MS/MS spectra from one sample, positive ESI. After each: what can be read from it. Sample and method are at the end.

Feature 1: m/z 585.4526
79.0544[270] "C6H7+",
81.0701[485] "C6H9+",
93.0698[327] "C7H9+",
95.0855[490] "C7H11+",
105.0700[222] "C8H9+",
107.0856[245] "C8H11+",
109.1014[361] "C8H13+",
119.0855[199] "C9H11+",
121.1013[392] "C9H13+",
131.0854[239] "C10H11+",
133.1012[441] "C10H13+",
135.1166[348] "C10H15+",
145.1010[303] "C11H13+",
147.1169[271] "C11H15+",
159.1170[236] "C12H15+",
173.1328[281] "C13H17+",
567.4396[245],
585.4565[999] "C37H61O5+ precursor"
Assignment: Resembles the [M+H]+ spectrum of DG 36:6 (m/z 613.4827); the precursor differs by -C2H4. That gives C37H60O5 ([M+H]+). The link is tentative. tR 7.8 min.

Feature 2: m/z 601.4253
81.0699[91] "C6H9+",
93.0699[166] "C7H9+",
95.0855[108] "C7H11+",
105.0699[173] "C8H9+",
107.0856[154] "C8H11+",
109.1012[94] "C8H13+",
119.0857[248] "C9H11+",
121.1012[174] "C9H13+",
133.1015[139] "C10H13+",
137.0964[100] "C9H13O+",
145.1013[211] "C11H13+",
147.0805[145] "C10H11O+",
157.1013[145] "C12H13+",
159.1168[128] "C12H15+",
165.0910[509] "C10H13O2+",
203.1432[267] "C14H19O+",
221.1534[999] "C14H21O2+",
601.4220[96] "C40H57O4+ precursor"
Assignment: The ion is C40H57O4+. Likely class: Prenol lipids. tR 7.9 min.

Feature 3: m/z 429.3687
81.0700[53] "C6H9+",
83.0857[668] "C6H11+",
85.1012[285] "C6H13+",
95.0857[41] "C7H11+",
97.1012[999] "C7H13+",
99.1171[27],
111.1169[604] "C8H15+",
125.1324[213] "C9H17+",
139.1481[77] "C10H19+",
165.0908[98] "C10H13O2+",
167.1805[32],
171.0711[20],
325.3466[38],
368.3509[23],
374.7329[23],
386.3628[149] "C23H48NO3+ loss of HNCO",
394.0371[22],
429.3696[63] "C24H49N2O4+ precursor"
Assignment: Likely formula C24H48N2O4 ([M+H]+, ion C24H49N2O4+). tR 7.9 min.
Possible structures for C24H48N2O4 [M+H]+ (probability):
NC(=O)OCCCCCCCCCCCCCCCCCCCCCCOC(N)=O (in silico): 13%
something else: 87%

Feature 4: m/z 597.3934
93.0702[123] "C7H9+",
105.0701[119] "C8H9+",
107.0855[319] "C8H11+",
109.1012[227] "C8H13+",
119.0855[421] "C9H11+",
131.0853[126] "C10H11+",
133.1013[187] "C10H13+",
135.0805[169] "C9H11O+",
145.1011[233] "C11H13+",
147.1168[999] "C11H15+",
157.1012[159] "C12H13+",
159.1168[155] "C12H15+",
171.1166[155] "C13H15+",
173.1326[292] "C13H17+",
183.1167[122] "C14H15+",
185.1322[122] "C14H17+",
201.1268[178] "C14H17O+",
209.1325[118] "C16H17+"
Assignment: The ion is C40H53O4+. Likely class: Prenol lipids. tR 8.1 min.

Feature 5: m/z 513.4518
81.0701[923] "C6H9+",
83.0857[393] "C6H11+",
93.0701[125] "C7H9+",
95.0856[999] "C7H11+",
97.1013[390] "C7H13+",
105.0699[139] "C8H9+",
107.0855[173] "C8H11+",
109.1012[638] "C8H13+",
111.1165[217] "C8H15+",
121.1013[290] "C9H13+",
123.1168[377] "C9H15+",
135.1167[389] "C10H15+",
137.1323[134] "C10H17+",
147.1170[102] "C11H15+",
149.1323[243] "C11H17+",
163.1480[88] "C12H19+",
385.3838[370] "C28H49+",
403.3940[352] "C28H51O+"
Assignment: Likely formula C31H60O5 ([M+H]+, ion C31H61O5+). tR 8.3 min.

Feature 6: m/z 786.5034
79.0545[187] "C6H7+",
81.0700[162] "C6H9+",
91.0543[318] "C7H7+",
93.0700[194] "C7H9+",
95.0855[129] "C7H11+",
105.0700[236] "C8H9+",
107.0855[115] "C8H11+",
117.0700[114] "C9H9+",
119.0856[170] "C9H11+",
121.1012[126] "C9H13+",
131.0857[216] "C10H11+",
133.1012[251] "C10H13+",
145.1012[133] "C11H13+",
184.0734[999] "C5H15NO4P+",
201.1638[125] "C15H21+",
267.2110[133] "C20H27+",
305.2111[571] "C19H29O3+",
359.2588[119] "C23H35O3+"
Assignment: Precursor ion composition C45H73NO8P+; no structure assigned. tR 8.5 min.

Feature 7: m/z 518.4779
81.0700[819] "C6H9+",
83.0856[826] "C6H11+",
85.1012[163] "C6H13+",
89.0597[951],
95.0855[999] "C7H11+",
97.1012[849] "C7H13+",
109.1012[748] "C8H13+",
111.1168[492] "C8H15+",
123.1168[448] "C9H15+",
125.1324[212] "C9H17+",
135.1168[234] "C10H15+",
137.1325[230] "C10H17+",
149.1325[179] "C11H17+",
151.1477[146] "C11H19+",
337.3469[223],
359.3681[187],
377.3776[274],
465.4290[173] "C30H57O3+ loss of 2 H2O + NH3"
Assignment: Likely formula C30H60O5 ([M+NH4]+, ion C30H64NO5+). tR 8.8 min.

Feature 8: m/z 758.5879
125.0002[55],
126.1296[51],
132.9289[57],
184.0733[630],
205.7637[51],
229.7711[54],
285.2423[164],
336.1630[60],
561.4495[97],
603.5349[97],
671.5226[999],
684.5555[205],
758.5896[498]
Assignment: No confident match or formula. tR 8.8 min.

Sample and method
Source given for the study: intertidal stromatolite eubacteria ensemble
MS platform: Q Exactive
Preparation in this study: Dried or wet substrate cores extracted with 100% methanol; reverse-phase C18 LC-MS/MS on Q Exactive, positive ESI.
Extract: methanol (100%)
Method: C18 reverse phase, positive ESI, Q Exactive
Setting: Lower of pool
Core depth: bottom
Material: stromatolite substrate core
Time: day 1
Dataset: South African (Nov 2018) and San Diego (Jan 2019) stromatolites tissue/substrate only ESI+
